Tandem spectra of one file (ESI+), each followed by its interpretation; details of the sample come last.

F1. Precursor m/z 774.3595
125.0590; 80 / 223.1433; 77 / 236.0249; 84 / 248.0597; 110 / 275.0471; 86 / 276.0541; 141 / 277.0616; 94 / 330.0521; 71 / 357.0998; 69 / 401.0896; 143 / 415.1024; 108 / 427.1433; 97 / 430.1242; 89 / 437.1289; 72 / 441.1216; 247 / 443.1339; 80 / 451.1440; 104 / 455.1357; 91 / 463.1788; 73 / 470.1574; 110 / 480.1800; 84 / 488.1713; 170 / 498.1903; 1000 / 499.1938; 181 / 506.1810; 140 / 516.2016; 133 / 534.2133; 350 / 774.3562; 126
Not annotated. RT 10.9 min.

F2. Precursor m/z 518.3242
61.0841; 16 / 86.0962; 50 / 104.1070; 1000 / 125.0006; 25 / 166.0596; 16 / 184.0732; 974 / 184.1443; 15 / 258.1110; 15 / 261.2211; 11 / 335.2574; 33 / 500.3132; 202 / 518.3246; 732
[M+H]+ of LPC 18:3, C26H48NO7P (rule-based lipid annotation). Double-bond position and branching are not determined. RT 9.9 min.
Peak formulas, by exact mass: 518.3246: precursor; 500.3132: C26H47NO6P+ (H2O lost); 184.0732: C5H15NO4P+; 104.1070: C5H14NO+; 86.0962: C5H12N+

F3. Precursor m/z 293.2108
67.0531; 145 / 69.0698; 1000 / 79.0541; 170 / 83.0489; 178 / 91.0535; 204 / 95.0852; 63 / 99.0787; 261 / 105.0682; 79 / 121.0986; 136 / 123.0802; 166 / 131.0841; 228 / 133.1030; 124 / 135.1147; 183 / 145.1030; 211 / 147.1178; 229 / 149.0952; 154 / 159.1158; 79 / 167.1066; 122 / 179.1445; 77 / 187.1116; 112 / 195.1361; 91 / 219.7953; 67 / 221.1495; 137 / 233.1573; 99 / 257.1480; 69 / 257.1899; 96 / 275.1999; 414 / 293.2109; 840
Composition C18H29O3+; not identified further. (p = 1.00). RT 8.5 min.
Peak formulas, by exact mass: 293.2109: precursor; 275.1999: C18H27O2+ (H2O lost); 257.1899: C18H25O+ (2 H2O lost); 167.1066: C10H15O2+; 159.1158: C12H15+; 149.0952: C10H13O+; 123.0802: C8H11O+; 95.0852: C7H11+; 91.0535: C7H7+; 83.0489: C5H7O+; 79.0541: C6H7+; 69.0698: C5H9+; 67.0531: C5H7+

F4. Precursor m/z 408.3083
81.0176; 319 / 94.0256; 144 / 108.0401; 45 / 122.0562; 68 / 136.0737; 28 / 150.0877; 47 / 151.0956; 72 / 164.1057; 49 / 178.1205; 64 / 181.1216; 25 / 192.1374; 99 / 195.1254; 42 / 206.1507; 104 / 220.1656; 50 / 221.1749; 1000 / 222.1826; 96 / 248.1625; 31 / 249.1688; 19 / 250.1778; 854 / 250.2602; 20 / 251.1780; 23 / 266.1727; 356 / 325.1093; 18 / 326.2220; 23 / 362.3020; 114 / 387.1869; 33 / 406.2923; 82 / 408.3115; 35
Unassigned. RT 13.2 min.

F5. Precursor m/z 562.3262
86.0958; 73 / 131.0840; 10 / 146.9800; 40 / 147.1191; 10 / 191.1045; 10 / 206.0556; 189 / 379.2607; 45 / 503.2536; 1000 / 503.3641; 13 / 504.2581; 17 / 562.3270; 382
Composition C29H50NNaO6P+; not identified further. Another ion of the same compound would help confirm this. (p = 0.93). RT 10.6 min.
Peak formulas, by exact mass: 562.3270: precursor; 503.2536: C26H41NaO6P+ (C3H9N lost); 206.0556: C5H14NNaO4P+; 86.0958: C5H12N+

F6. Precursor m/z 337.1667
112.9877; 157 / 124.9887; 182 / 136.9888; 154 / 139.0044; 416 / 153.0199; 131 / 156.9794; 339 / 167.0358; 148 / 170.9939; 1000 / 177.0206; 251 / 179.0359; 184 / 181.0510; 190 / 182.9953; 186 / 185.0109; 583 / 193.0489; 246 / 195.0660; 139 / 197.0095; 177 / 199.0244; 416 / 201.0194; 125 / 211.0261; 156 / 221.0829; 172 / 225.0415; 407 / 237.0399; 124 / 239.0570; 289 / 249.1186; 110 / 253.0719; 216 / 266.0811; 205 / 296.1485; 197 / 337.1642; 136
Unassigned. RT 12.9 min.

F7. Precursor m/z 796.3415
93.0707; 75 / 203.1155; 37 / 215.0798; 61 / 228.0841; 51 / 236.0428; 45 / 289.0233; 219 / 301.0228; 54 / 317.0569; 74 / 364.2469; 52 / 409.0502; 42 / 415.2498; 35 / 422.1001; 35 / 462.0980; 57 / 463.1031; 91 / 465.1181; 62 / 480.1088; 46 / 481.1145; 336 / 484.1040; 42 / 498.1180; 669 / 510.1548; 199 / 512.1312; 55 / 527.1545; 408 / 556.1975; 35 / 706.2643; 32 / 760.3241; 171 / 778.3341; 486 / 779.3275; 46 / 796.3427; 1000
Unknown. RT 11.2 min.

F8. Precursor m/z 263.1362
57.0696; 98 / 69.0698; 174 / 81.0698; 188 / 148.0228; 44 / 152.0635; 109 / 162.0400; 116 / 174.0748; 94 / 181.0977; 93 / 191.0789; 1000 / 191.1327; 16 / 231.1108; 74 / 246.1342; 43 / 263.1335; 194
C12H20N2NaO3+; most likely C12H20N2O3 as [M+Na]+. No structure assigned. Class: Diazines. Another ion of the same compound would help confirm this. (p = 0.91). RT 13.0 min.
Peak formulas, by exact mass: 263.1335: precursor; 231.1108: C11H16N2NaO2+ (CH4O lost); 191.0789: C8H12N2NaO2+ (C4H8O lost); 162.0400: C6H7N2NaO2+•; 81.0698: C6H9+; 69.0698: C5H9+; 57.0696: C4H9+

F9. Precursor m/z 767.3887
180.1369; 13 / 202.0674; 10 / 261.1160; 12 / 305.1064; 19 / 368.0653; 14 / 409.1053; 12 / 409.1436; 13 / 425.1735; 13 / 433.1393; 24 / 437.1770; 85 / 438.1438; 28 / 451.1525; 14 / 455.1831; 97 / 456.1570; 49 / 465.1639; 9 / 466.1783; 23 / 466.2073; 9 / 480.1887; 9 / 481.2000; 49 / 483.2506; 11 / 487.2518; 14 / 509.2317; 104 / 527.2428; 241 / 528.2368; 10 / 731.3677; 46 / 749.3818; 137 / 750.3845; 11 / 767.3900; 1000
Not annotated. RT 12.2 min.

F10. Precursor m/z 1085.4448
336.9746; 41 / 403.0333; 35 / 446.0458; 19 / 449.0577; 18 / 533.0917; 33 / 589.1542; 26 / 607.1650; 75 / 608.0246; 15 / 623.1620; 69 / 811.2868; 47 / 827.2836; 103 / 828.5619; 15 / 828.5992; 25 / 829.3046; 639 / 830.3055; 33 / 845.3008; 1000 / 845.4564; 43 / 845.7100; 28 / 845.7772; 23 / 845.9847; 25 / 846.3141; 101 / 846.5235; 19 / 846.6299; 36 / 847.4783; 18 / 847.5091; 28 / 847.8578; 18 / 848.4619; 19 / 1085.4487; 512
No annotation. RT 12.6 min.

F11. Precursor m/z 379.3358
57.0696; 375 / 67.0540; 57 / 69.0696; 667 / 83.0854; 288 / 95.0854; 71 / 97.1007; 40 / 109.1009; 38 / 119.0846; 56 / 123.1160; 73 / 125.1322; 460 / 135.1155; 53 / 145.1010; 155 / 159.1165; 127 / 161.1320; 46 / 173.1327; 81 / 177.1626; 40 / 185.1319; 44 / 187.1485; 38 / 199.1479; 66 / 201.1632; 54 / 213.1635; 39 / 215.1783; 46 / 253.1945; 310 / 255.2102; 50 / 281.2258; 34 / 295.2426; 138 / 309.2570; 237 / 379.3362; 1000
Composition C28H43+; not identified further. (p = 1.00). RT 12.1 min.
Peak formulas, by exact mass: 379.3362: precursor; 309.2570: C23H33+ (C5H10 lost); 295.2426: C22H31+ (C6H12 lost); 281.2258: C21H29+ (C7H14 lost); 255.2102: C19H27+; 253.1945: C19H25+; 215.1783: C16H23+; 213.1635: C16H21+; 201.1632: C15H21+; 199.1479: C15H19+; 187.1485: C14H19+; 185.1319: C14H17+; 177.1626: C13H21+; 173.1327: C13H17+; 161.1320: C12H17+; 159.1165: C12H15+; 145.1010: C11H13+; 125.1322: C9H17+; 123.1160: C9H15+; 119.0846: C9H11+; 109.1009: C8H13+; 97.1007: C7H13+; 95.0854: C7H11+; 83.0854: C6H11+; 69.0696: C5H9+; 67.0540: C5H7+; 57.0696: C4H9+
Possible structures (probability): Ergosterol, CC(C)C(C)C=CC(C)C1CCC2C3=CC=C4CC(O)CCC4(C)C3CCC21C as [M+H-H2O]+ (0.26); CC(C)C(C)C=CC(C)C1CCC2C3C(O)C=C4CC(O)CCC4(C)C3CCC12C as [M+H-2H2O]+ (0.08); CC1=C(C=CC2=CCCC3(C)C2CCC3C(C)C=CC(C)C(C)C)CC(O)CC1 as [M+H-H2O]+ (0.04); ergosta-7,22-diene-3beta,6beta-diol, CC(C)C(C)C=CC(C)C1CCC2C3=CC(O)C4CC(O)CCC4(C)C3CCC21C as [M+H-2H2O]+ (0.03); something else (0.59)

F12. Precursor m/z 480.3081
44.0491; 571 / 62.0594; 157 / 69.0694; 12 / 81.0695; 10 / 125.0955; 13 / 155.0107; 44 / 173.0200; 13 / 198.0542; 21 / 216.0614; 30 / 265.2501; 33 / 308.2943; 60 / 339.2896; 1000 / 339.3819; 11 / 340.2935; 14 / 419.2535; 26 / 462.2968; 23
LPE 18:1, C23H46NO7P, [M+H]+; lysophosphatidylethanolamine by its class-specific fragments. The chain is known only by its carbons and double bonds. RT 10.9 min.
Peak formulas, by exact mass: 339.2896: C21H39O3+; 308.2943: C20H38NO+; 155.0107: C3H8O5P+; 62.0594: C2H8NO+; 44.0491: C2H6N+

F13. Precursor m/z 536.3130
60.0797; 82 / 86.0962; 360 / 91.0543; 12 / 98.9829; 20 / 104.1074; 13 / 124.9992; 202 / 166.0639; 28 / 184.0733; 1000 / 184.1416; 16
Composition C29H47NO6P+; not identified further. (p = 0.96). RT 9.9 min.
Peak formulas, by exact mass: 184.0733: C5H15NO4P+; 124.9992: C2H6O4P+; 86.0962: C5H12N+; 60.0797: C3H10N+
Possible structures for C29H47NO6P [M]+ (probability): CC12CCC(OP(=O)(O)OCC[N+](C)(C)C)CC1CCC1C2CCC2(C)C(c3ccc(=O)oc3)CCC12 (in silico) (0.12); something else (0.88)

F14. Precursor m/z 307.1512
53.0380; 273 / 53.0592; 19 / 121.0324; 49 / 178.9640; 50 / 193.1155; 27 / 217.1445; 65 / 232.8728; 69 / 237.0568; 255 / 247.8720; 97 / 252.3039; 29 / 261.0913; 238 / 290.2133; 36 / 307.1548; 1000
Unknown. RT 8.7 min.

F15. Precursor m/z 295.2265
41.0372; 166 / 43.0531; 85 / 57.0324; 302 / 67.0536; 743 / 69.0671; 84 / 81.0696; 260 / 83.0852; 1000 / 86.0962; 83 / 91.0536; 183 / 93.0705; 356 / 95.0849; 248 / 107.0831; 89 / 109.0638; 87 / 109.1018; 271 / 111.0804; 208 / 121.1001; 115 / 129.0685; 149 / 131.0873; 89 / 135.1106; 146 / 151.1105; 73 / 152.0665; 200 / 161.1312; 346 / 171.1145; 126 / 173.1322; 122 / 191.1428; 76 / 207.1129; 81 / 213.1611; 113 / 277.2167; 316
Composition C18H31O3+; not identified further. (p = 1.00). RT 8.2 min.
Peak formulas, by exact mass: 277.2167: C18H29O2+ (H2O lost); 191.1428: C13H19O+; 161.1312: C12H17+; 151.1105: C10H15O+; 121.1001: C9H13+; 111.0804: C7H11O+; 109.1018: C8H13+; 109.0638: C7H9O+; 95.0849: C7H11+; 93.0705: C7H9+; 91.0536: C7H7+; 83.0852: C6H11+; 81.0696: C6H9+; 67.0536: C5H7+; 57.0324: C3H5O+

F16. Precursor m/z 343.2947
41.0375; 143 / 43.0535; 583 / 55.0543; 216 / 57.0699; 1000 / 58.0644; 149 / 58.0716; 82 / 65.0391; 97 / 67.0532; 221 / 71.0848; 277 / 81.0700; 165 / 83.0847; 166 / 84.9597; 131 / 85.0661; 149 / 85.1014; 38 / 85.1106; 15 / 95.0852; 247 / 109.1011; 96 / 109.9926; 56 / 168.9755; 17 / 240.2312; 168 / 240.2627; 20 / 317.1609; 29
Formula C19H38N2O3, ion [M+H]+. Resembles Lauramidopropyl betaine (CCCCCCCCCCCC(=O)NCCC[N+](C)(C)CC(=O)[O-]) but not peak for peak; possibly an isomer. Chain isomers are possible. RT 8.4 min.
Peak formulas, by exact mass: 240.2312: C15H30NO+; 109.1011: C8H13+; 95.0852: C7H11+; 85.1014: C6H13+; 83.0847: C6H11+; 81.0700: C6H9+; 71.0848: C5H11+; 67.0532: C5H7+; 58.0644: C3H8N+; 57.0699: C4H9+; 55.0543: C4H7+; 43.0535: C3H7+

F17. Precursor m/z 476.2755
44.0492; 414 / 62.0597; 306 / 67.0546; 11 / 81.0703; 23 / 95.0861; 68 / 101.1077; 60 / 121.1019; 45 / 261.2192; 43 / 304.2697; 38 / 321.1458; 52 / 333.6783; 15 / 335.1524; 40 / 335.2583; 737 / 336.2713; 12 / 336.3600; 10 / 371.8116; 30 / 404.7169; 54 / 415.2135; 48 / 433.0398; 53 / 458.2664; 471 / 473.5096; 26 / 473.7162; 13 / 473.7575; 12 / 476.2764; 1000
[M+H]+ of LPE 18:3, C23H42NO7P (rule-based lipid annotation). The chain is known only by its carbons and double bonds. RT 9.9 min.
Peak formulas, by exact mass: 476.2764: precursor; 458.2664: C23H41NO6P+ (H2O lost); 335.2583: C21H35O3+; 321.1458: C14H26O6P+; 261.2192: C18H29O+; 95.0861: C7H11+; 62.0597: C2H8NO+; 44.0492: C2H6N+

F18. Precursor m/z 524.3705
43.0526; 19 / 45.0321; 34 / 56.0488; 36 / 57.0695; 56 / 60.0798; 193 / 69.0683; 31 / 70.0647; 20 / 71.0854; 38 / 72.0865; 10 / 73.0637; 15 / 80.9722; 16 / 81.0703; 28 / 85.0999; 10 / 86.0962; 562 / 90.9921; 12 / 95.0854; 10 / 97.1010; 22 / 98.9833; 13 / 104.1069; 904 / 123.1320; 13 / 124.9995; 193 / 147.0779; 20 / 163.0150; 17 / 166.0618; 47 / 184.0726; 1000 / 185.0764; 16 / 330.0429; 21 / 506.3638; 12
Level 3: LPC 18:0 | C26H54NO7P | [M+H]+. Branching and the place of the chain on the backbone are not determined. RT 11.6 min.
Peak formulas, by exact mass: 184.0726: C5H15NO4P+; 166.0618: C5H13NO3P+; 124.9995: C2H6O4P+; 104.1069: C5H14NO+; 86.0962: C5H12N+; 60.0798: C3H10N+; 57.0695: C4H9+

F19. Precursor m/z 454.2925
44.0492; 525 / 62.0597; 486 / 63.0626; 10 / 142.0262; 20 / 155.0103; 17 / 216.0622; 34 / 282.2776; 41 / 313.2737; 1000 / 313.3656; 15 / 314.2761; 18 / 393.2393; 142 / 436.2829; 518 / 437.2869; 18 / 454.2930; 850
lysophosphatidylethanolamine; LPE 16:0; C21H44NO7P; [M+H]+. Branching and the place of the chain on the backbone are not determined. RT 10.6 min.
Peak formulas, by exact mass: 454.2930: precursor; 436.2829: C21H43NO6P+ (H2O lost); 393.2393: C19H38O6P+ (C2H7NO lost); 313.2737: C19H37O3+; 282.2776: C18H36NO+; 62.0597: C2H8NO+; 44.0492: C2H6N+

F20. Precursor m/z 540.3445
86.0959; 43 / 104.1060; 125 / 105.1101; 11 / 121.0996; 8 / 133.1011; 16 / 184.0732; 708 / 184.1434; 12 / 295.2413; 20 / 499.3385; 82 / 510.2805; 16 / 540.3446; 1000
Composition C29H51NO6P+; not identified further. (p = 0.95). RT 10.5 min.
Peak formulas, by exact mass: 540.3446: precursor; 499.3385: C27H50NO5P+•; 184.0732: C5H15NO4P+; 104.1060: C5H14NO+; 86.0959: C5H12N+

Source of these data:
Species: Aspergillus section Flavi
Mass spectrometer: Agilent Quadrupole Time-of-Flight LC/MS
Material: agar culture plugs
Extract: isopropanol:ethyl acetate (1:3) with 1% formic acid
Time: 7 days
Medium: Czapek yeast agar (CYA)
Title: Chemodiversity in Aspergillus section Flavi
